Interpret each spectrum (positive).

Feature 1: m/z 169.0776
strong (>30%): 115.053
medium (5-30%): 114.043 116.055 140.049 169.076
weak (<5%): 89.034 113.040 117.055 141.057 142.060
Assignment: Likely formula C11H8N2 ([M+H]+, ion C11H9N2+). Elutes at 6.4 min.
Possible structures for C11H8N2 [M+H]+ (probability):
- 0.06 Norharman, c1ccc2c(c1)[nH]c1cnccc12
- 0.05 Carboline, c1ccc2c(c1)[nH]c1ncccc12
- 0.89 not listed
Assigned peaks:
- 115.053 C9H7+
- 140.049 C10H6N+
- 169.076 C11H9N2+ precursor

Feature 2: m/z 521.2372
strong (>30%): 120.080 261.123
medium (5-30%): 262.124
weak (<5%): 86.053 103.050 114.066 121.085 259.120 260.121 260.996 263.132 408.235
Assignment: Composition C28H33N4O6+; not identified further. Likely class: Carboxylic acids and derivatives. Elutes at 6.8 min.
Assigned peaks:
- 120.080 C8H10N+
- 261.123 C14H17N2O3+

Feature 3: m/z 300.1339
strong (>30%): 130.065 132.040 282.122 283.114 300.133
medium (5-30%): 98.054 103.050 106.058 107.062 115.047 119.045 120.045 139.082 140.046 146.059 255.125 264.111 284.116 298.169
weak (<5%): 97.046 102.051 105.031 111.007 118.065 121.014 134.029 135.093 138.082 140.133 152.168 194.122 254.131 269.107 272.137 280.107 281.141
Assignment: Likely formula C16H17N3O3 ([M+H]+, ion C16H18N3O3+). Elutes at 7.5 min.
Possible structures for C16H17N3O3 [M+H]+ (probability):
- 0.48 O=C1C2CC3(O)c4ccccc4NC3N2C(=O)C2CCCN12
- 0.52 not listed
Assigned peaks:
- 103.050 C3H7N2O2+
- 107.062 C6H7N2+
- 118.065 C8H8N+
- 119.045 C3H7N2O3+
- 120.045 C7H6NO+
- 130.065 C9H8N+
- 132.040 C3H6N3O3+
- 146.059 C9H8NO+
- 264.111 C16H14N3O+
- 282.122 C16H16N3O2+
- 300.133 C16H18N3O3+ precursor

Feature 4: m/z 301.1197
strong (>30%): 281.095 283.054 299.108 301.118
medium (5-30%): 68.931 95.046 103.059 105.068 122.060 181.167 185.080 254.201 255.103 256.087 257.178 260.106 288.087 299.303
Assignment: No confident match or formula. Elutes at 9.0 min.

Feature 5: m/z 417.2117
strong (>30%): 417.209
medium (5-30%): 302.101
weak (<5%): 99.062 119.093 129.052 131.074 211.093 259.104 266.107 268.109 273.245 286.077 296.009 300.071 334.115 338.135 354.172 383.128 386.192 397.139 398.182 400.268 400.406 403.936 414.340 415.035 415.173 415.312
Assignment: Not annotated. Elutes at 10.7 min.

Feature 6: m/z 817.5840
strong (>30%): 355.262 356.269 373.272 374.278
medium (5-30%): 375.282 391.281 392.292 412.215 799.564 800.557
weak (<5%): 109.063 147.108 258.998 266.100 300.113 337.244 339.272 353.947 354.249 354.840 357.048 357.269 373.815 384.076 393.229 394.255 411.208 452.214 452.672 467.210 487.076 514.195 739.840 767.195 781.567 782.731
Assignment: Composition C48H81O10+; not identified further. Elutes at 13.6 min.
Assigned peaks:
- 109.063 C7H9O+
- 355.262 C24H35O2+
- 373.272 C24H37O3+
- 391.281 C24H39O4+
- 799.564 C48H79O9+

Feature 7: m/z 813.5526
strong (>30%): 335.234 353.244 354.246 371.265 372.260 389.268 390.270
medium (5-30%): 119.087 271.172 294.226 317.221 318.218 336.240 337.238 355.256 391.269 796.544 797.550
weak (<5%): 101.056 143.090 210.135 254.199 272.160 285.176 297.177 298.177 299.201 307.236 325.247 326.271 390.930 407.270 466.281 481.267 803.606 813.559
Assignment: Composition C48H77O10+; not identified further. Elutes at 15.1 min.
Assigned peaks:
- 335.234 C24H31O+
- 353.244 C24H33O2+
- 389.268 C24H37O4+
- 391.269 C20H39O7+

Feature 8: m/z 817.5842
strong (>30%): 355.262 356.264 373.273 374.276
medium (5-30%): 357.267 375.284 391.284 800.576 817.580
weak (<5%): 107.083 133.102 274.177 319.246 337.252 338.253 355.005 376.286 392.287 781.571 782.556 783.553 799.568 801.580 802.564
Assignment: Composition C48H81O10+; not identified further. Elutes at 16.5 min.
Assigned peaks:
- 337.252 C24H33O+
- 355.262 C24H35O2+
- 373.273 C24H37O3+
- 375.284 C24H39O3+
- 391.284 C24H39O4+
- 799.568 C48H79O9+
- 817.580 C48H81O10+ precursor

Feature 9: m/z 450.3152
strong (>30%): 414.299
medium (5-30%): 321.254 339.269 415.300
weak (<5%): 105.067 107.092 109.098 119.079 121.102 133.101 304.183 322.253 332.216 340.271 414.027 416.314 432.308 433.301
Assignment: Glycoursodeoxycholic acid, CC(CCC(=O)NCC(=O)O)C1CCC2C3C(O)CC4CC(O)CCC4(C)C3CCC12C or a close isomer (C26H43NO5, [M+H]+). Likely class: Steroids and steroid derivatives. Elutes at 16.8 min.
Possible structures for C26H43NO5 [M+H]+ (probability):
- 0.30 glycodeoxycholic acid, CC(CCC(=O)NCC(=O)O)C1CCC2C3CCC4CC(O)CCC4(C)C3CC(O)C12C
- 0.05 Glycoursodeoxycholic acid, CC(CCC(=O)NCC(=O)O)C1CCC2C3C(O)CC4CC(O)CCC4(C)C3CCC12C
- 0.65 not listed
Assigned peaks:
- 321.254 C24H33+
- 339.269 C24H35O+
- 414.299 C26H40NO3+
- 432.308 C26H42NO4+

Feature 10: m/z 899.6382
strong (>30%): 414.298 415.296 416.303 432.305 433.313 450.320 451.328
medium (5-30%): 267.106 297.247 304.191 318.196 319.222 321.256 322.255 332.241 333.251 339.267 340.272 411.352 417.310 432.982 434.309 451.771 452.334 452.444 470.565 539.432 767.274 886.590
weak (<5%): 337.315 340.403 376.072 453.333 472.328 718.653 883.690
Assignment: Composition C52H87N2O10+; not identified further. Elutes at 16.8 min.
Assigned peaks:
- 267.106 C10H19O8+
- 304.191 C18H26NO3+
- 321.256 C24H33+
- 322.255 C16H36NO5+
- 332.241 C17H34NO5+
- 333.251 C20H33N2O2+
- 411.352 C24H47N2O3+
- 414.298 C26H40NO3+
- 434.309 C22H44NO7+
- 450.320 C26H44NO5+
- 452.444 C29H58NO2+
- 472.328 C25H46NO7+
- 539.432 C32H59O6+
- 718.653 C49H84NO2+

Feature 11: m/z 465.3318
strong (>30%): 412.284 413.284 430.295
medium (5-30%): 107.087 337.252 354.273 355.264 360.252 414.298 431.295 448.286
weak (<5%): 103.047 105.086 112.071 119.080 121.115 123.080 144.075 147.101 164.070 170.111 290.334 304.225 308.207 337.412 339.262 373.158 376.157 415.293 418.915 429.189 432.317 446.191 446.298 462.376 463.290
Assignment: Likely formula C26H41NO5 ([M+NH4]+, ion C26H45N2O5+). Likely class: Steroids and steroid derivatives. Elutes at 17.2 min.
Assigned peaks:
- 337.252 C24H33O+
- 355.264 C24H35O2+
- 360.252 C22H34NO3+
- 412.284 C26H38NO3+
- 430.295 C26H40NO4+

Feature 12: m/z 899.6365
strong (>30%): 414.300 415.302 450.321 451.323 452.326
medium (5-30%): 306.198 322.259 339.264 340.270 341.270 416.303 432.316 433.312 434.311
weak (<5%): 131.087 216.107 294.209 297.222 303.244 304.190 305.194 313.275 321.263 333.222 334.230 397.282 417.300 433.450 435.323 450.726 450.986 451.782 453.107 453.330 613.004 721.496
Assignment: Composition C52H87N2O10+; not identified further. Elutes at 17.3 min.
Assigned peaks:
- 322.259 C16H36NO5+
- 414.300 C26H40NO3+
- 417.300 C26H41O4+
- 434.311 C22H44NO7+
- 450.321 C26H44NO5+

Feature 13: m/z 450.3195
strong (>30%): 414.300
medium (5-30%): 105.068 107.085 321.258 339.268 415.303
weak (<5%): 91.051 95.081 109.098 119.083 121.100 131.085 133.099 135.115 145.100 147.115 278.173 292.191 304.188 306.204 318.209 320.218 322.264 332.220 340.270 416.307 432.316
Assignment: Composition C26H44NO5+; not identified further. Elutes at 17.4 min.
Assigned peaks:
- 105.068 C8H9+
- 107.085 C8H11+
- 339.268 C24H35O+
- 414.300 C26H40NO3+

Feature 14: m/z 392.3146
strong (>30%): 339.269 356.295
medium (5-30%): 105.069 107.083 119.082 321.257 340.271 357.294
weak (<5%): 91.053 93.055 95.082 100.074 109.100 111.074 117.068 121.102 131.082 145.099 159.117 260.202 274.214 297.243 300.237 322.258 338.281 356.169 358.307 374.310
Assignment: Composition C24H42NO3+; not identified further. Elutes at 17.7 min.
Assigned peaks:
- 105.069 C8H9+
- 109.100 C8H13+
- 321.257 C24H33+
- 339.269 C24H35O+
- 356.295 C24H38NO+

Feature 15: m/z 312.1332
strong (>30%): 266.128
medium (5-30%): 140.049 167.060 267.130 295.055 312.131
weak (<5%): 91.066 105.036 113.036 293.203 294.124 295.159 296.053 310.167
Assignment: Likely formula C17H17N3O3 ([M+H]+, ion C17H18N3O3+). Elutes at 18.4 min.
Possible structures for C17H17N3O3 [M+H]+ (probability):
- 0.46 CC(C)C(NC(=O)c1cc2c(cn1)[nH]c1ccccc12)C(=O)O
- 0.54 not listed
Assigned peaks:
- 140.049 C10H6N+
- 167.060 C11H7N2+
- 266.128 C16H16N3O+
- 312.131 C17H18N3O3+ precursor

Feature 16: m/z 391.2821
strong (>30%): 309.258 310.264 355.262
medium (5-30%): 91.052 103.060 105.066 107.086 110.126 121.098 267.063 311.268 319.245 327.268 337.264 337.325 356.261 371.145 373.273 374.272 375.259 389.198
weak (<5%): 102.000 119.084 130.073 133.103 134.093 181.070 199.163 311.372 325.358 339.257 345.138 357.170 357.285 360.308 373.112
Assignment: Composition C24H39O4+; not identified further. Elutes at 18.7 min.
Assigned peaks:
- 107.086 C8H11+
- 119.084 C9H11+
- 309.258 C23H33+
- 327.268 C23H35O+
- 355.262 C24H35O2+
- 373.273 C24H37O3+

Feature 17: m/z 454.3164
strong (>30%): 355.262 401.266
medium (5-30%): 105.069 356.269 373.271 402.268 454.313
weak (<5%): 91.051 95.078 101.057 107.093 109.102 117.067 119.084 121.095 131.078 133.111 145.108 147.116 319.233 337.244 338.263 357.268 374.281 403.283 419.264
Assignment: Likely formula C25H40O6 ([M+NH4]+, ion C25H44NO6+). Elutes at 19.5 min.
Possible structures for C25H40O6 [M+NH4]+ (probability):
- 0.08 CC(CCC(=O)O)C1CCC2C3C(O)CC4CC(OC=O)CCC4(C)C3CC(O)C12C (in silico)
- 0.06 CC(CC(C(=O)O)C(=O)O)C1CCC2C3CCC4CC(O)CCC4(C)C3CC(O)C12C
- 0.86 not listed
Assigned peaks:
- 105.069 C8H9+
- 119.084 C9H11+
- 355.262 C24H35O2+
- 373.271 C24H37O3+
- 401.266 C25H37O4+
- 454.313 C25H44NO6+ precursor

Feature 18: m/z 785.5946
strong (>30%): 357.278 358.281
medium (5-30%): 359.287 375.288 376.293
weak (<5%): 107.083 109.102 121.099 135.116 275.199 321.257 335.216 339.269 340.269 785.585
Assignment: Composition C48H81O8+; not identified further. Elutes at 19.9 min.
Assigned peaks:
- 339.269 C24H35O+
- 357.278 C24H37O2+
- 375.288 C24H39O3+
- 785.585 C48H81O8+ precursor

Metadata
Organism or sample type: Bacteria (unidentified marine isolate)
Mass spectrometer: micrOTOF-Q II
Preparation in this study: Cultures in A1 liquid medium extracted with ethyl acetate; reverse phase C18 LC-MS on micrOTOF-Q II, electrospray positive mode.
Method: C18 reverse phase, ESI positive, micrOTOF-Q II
Insecticidal activity class: C
Extract: ethyl acetate
Material: bacterial culture extract
Medium: A1 liquid medium
Data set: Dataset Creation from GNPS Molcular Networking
Keywords: Marine, Bacteria
